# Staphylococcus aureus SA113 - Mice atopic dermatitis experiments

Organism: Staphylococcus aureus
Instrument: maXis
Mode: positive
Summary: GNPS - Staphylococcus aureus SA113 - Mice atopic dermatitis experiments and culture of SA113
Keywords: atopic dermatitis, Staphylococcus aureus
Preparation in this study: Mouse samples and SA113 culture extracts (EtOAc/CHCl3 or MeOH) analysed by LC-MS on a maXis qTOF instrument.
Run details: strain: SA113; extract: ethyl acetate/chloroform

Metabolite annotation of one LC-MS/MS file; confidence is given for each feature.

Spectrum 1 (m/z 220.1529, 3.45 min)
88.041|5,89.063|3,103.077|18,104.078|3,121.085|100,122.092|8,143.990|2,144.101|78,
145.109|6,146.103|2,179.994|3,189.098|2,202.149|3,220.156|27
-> Ion C10H22NO4+, likely [M+H]+ of C10H21NO4; structure open. Estimated probability 0.97.
Candidates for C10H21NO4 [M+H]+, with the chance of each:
  2-(2-methoxyethoxy)ethyl N-butylcarbamate, CCCCNC(=O)OCCOCCOC, p=12%
  2-(2-methoxyethoxy)ethyl N-(2-methylpropyl)carbamate, COCCOCCOC(=O)NCC(C)C, p=5%
  none of these, p=83%
Peak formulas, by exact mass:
  88.041 C3H6NO2+
  103.077 C5H11O2+
  121.085 C5H13O3+
  144.101 C7H14NO2+
  220.156 precursor

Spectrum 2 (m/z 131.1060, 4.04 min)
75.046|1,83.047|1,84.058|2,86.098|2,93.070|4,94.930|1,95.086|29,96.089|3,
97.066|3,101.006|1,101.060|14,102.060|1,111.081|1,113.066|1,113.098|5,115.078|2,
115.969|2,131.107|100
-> Ion C7H15O2+, likely [M+H]+ of C7H14O2; structure open. Estimated probability 0.95.
Candidates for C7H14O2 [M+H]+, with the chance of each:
  CCC(C)CCC(=O)O, p=5%
  5-methylhexanoic acid, CC(C)CCCC(=O)O, p=4%
  Heptanoate, CCCCCCC(=O)O, p=4%
  none of these, p=87%
Peak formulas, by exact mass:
  75.046 C3H7O2+
  95.086 C7H11+
  97.066 C6H9O+
  101.060 C5H9O2+
  113.098 C7H13O+
  131.107 precursor

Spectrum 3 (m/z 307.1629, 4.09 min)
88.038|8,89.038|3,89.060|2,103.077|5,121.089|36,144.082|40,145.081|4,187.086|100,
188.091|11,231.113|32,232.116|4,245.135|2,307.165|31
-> Ion C16H23N2O4+, likely [M+H]+ of C16H22N2O4; structure open. Class: Indoles and derivatives. Estimated probability 0.94.
Candidates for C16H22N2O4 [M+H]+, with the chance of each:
  COCCOCCOC(=O)NCCc1c[nH]c2ccccc12 (in silico), p=16%
  none of these, p=84%
Peak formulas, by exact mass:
  88.038 C3H6NO2+
  103.077 C5H11O2+
  144.082 C10H10N+
  187.086 C11H11N2O+
  231.113 C13H15N2O2+
  307.165 precursor

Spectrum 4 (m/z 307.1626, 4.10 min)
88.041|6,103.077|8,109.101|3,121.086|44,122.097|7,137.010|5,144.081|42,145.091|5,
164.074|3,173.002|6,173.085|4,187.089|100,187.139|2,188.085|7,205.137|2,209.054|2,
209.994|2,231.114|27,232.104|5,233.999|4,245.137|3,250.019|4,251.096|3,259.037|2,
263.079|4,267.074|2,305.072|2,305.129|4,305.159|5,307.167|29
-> Ion C16H23N2O4+, likely [M+H]+ of C16H22N2O4; structure open. Estimated probability 0.91.
Candidates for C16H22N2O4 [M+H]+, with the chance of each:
  COCCOCCOC(=O)NCCc1c[nH]c2ccccc12 (in silico), p=16%
  none of these, p=84%
Peak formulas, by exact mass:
  88.041 C3H6NO2+
  103.077 C5H11O2+
  121.086 C5H13O3+
  122.097 C8H12N+
  144.081 C10H10N+
  187.089 C11H11N2O+
  231.114 C13H15N2O2+
  307.167 precursor

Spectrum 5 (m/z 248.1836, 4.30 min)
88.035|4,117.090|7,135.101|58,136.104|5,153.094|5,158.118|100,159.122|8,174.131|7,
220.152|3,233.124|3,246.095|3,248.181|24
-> Ion C12H26NO4+, likely [M+H]+ of C12H25NO4; structure open. Class: Carboxylic acids and derivatives. Estimated probability 0.95.
Peak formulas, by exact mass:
  117.090 C6H13O2+
  135.101 C6H15O3+
  158.118 C8H16NO2+

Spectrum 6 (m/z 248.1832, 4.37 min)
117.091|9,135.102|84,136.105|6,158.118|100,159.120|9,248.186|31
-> Ion C12H26NO4+, likely [M+H]+ of C12H25NO4; structure open. Class: Carboxylic acids and derivatives. Estimated probability 0.96.
Peak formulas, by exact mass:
  117.091 C6H13O2+
  135.102 C6H15O3+
  158.118 C8H16NO2+
  248.186 precursor

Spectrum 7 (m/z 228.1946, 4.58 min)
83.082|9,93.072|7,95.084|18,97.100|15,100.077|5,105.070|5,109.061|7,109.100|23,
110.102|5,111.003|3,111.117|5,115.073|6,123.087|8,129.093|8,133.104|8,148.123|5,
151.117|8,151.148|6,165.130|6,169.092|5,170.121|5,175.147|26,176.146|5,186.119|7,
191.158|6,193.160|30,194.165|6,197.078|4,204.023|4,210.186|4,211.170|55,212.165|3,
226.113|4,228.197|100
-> Composition C13H26NO2+; not identified further. Estimated probability 0.99.
Peak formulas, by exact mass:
  93.072 C7H9+
  95.084 C7H11+
  97.100 C7H13+
  100.077 C5H10NO+
  105.070 C8H9+
  109.100 C8H13+
  111.117 C8H15+
  151.148 C11H19+
  175.147 C13H19+
  193.160 C13H21O+
  210.186 C13H24NO+
  211.170 C13H23O2+
  212.165 C12H22NO2+
  228.197 precursor

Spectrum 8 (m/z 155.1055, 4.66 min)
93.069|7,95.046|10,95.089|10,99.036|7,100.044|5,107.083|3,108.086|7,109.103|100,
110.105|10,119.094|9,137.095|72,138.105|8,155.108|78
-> Ion C9H15O2+, likely [M+H]+ of C9H14O2; structure open. Estimated probability 0.96.
Candidates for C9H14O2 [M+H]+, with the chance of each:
  2-nonen-4-olide, CCCCCC1C=CC(=O)O1, p=43%
  2-butan-2-yl-2,3-dihydropyran-6-one, CCC(C)C1CC=CC(=O)O1, p=5%
  2-butyl-3-methyl-2H-furan-5-one, CCCCC1OC(=O)C=C1C, p=3%
  none of these, p=49%
Peak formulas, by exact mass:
  93.069 C7H9+
  109.103 C8H13+
  137.095 C9H13O+
  155.108 precursor

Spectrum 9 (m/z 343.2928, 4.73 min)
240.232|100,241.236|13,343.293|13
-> Composition C19H39N2O3+; not identified further. Class: Carboxylic acids and derivatives. Estimated probability 1.00.
Peak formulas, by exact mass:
  240.232 C15H30NO+
  343.293 precursor

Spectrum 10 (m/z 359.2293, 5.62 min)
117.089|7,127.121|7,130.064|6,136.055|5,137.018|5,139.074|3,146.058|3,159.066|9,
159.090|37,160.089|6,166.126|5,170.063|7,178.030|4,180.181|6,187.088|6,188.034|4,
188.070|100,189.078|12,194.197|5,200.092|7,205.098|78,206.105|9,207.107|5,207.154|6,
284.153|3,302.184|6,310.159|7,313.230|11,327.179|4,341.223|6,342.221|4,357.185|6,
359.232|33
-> [M+H]+ of C21H30N2O3. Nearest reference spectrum C10:0 N-Acyl Tryptophan, CCCCCCCCCC(=O)NC(Cc1c[nH]c2ccccc12)C(=O)O; the fit is partial, so an isomer is as likely.
Peak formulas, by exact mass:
  130.064 C9H8N+
  187.088 C11H11N2O+
  188.070 C11H10NO2+
  205.098 C11H13N2O2+
  313.230 C20H29N2O+
  341.223 C21H29N2O2+
  359.232 precursor

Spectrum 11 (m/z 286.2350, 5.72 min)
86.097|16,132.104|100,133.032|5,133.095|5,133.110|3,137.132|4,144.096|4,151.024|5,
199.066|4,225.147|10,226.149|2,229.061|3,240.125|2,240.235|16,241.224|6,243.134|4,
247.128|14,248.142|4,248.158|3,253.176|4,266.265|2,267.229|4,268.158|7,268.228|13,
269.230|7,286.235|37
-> Ion C16H32NO3+, likely [M+H]+ of C16H31NO3; structure open. Class: Carboxylic acids and derivatives. Estimated probability 0.96.
Candidates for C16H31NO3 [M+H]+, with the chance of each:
  Leu-C10:0, CCCCCCCCCC(=O)NC(CC(C)C)C(=O)O, p=6%
  2-(decanoylamino)-3-methylpentanoic acid, CCCCCCCCCC(=O)NC(C(=O)O)C(C)CC (in silico), p=5%
  none of these, p=89%
Peak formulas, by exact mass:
  86.097 C5H12N+
  132.104 C6H14NO2+
  240.235 C15H30NO+
  268.228 C16H30NO2+
  286.235 precursor

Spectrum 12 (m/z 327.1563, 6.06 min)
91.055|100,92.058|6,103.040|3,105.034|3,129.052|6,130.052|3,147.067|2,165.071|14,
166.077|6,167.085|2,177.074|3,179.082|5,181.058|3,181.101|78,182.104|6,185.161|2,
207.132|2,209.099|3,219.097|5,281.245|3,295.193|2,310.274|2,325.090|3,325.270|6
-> Composition C20H23O4+; not identified further. Class: Benzene and substituted derivatives. Estimated probability 0.98.
Candidates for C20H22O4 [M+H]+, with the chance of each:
  dibenzyl hexanedioate, O=C(CCCCC(=O)OCc1ccccc1)OCc1ccccc1, p=37%
  OC1C(OCc2ccccc2)C=COC1COCc1ccccc1, p=10%
  none of these, p=53%
Peak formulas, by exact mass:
  91.055 C7H7+
  165.071 C13H9+
  181.101 C14H13+

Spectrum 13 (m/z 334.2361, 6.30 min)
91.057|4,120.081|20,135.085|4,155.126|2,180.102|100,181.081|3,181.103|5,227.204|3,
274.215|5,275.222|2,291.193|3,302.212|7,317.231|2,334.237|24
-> Ion C20H32NO3+, likely [M+H]+ of C20H31NO3; structure open. Class: Carboxylic acids and derivatives. Estimated probability 0.97.
Candidates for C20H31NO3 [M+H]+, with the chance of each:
  CCCCCCCCCC(=O)NC(Cc1ccccc1)C(=O)OC (in silico), p=19%
  none of these, p=81%
Peak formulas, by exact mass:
  120.081 C8H10N+
  180.102 C10H14NO2+
  274.215 C18H28NO+
  302.212 C19H28NO2+
  334.237 precursor

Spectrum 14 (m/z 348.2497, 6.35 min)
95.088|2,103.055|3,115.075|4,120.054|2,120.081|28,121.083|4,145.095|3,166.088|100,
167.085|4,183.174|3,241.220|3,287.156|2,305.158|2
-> Composition C21H34NO3+; not identified further. Estimated probability 1.00.
Peak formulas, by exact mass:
  115.075 C6H11O2+
  120.081 C8H10N+
  166.088 C9H12NO2+

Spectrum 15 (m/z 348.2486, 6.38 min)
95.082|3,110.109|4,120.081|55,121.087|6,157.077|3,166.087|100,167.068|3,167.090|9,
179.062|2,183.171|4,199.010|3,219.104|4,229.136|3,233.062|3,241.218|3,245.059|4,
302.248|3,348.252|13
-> Composition C21H34NO3+; not identified further. Class: Carboxylic acids and derivatives. Estimated probability 1.00.
Peak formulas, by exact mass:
  120.081 C8H10N+
  166.087 C9H12NO2+
  348.252 precursor

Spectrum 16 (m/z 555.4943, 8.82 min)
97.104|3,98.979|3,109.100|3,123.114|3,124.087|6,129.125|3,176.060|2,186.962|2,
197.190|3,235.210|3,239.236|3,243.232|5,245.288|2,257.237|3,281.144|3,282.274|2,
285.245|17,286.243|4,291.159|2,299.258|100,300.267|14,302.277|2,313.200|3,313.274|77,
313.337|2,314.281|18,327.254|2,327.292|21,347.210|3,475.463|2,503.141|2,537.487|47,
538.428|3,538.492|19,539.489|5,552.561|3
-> Ion C34H67O5+, likely [M+H]+ of C34H66O5; structure open. Class: Glycerolipids. Estimated probability 0.97.
Peak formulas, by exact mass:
  243.232 C15H31O2+
  285.245 C17H33O3+
  299.258 C18H35O3+
  313.274 C19H37O3+
  327.292 C20H39O3+
  537.487 C34H65O4+

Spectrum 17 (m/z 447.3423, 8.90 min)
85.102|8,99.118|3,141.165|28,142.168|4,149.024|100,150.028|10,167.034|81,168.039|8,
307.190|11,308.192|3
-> Ion C28H47O4+, likely [M+H]+ of C28H46O4; structure open. Class: Benzene and substituted derivatives. Estimated probability 0.92.
Candidates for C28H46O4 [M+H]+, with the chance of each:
  bis(3-ethyl-2-methylheptan-2-yl) benzene-1,2-dicarboxylate, CCCCC(CC)C(C)(C)OC(=O)c1ccccc1C(=O)OC(C)(C)C(CC)CCCC, p=7%
  bis(2-propylheptyl) benzene-1,2-dicarboxylate, CCCCCC(CCC)COC(=O)c1ccccc1C(=O)OCC(CCC)CCCCC, p=6%
  CC(CCC(=O)OC(C)(C)C)C1CCC2C3C(O)CC4CC(=O)CCC4(C)C3CCC12C, p=5%
  none of these, p=82%
Peak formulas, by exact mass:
  85.102 C6H13+
  141.165 C10H21+
  149.024 C8H5O3+
  167.034 C8H7O4+
  307.190 C18H27O4+

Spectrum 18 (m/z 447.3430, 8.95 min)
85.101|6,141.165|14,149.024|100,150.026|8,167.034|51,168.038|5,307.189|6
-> Ion C28H47O4+, likely [M+H]+ of C28H46O4; structure open. Class: Benzene and substituted derivatives. Estimated probability 0.92.
Candidates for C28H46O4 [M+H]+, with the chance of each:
  bis(3-ethyl-2-methylheptan-2-yl) benzene-1,2-dicarboxylate, CCCCC(CC)C(C)(C)OC(=O)c1ccccc1C(=O)OC(C)(C)C(CC)CCCC, p=7%
  bis(2-propylheptyl) benzene-1,2-dicarboxylate, CCCCCC(CCC)COC(=O)c1ccccc1C(=O)OCC(CCC)CCCCC, p=6%
  CC(CCC(=O)OC(C)(C)C)C1CCC2C3C(O)CC4CC(=O)CCC4(C)C3CCC12C, p=5%
  none of these, p=82%
Peak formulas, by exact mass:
  85.101 C6H13+
  141.165 C10H21+
  149.024 C8H5O3+
  167.034 C8H7O4+
  307.189 C18H27O4+
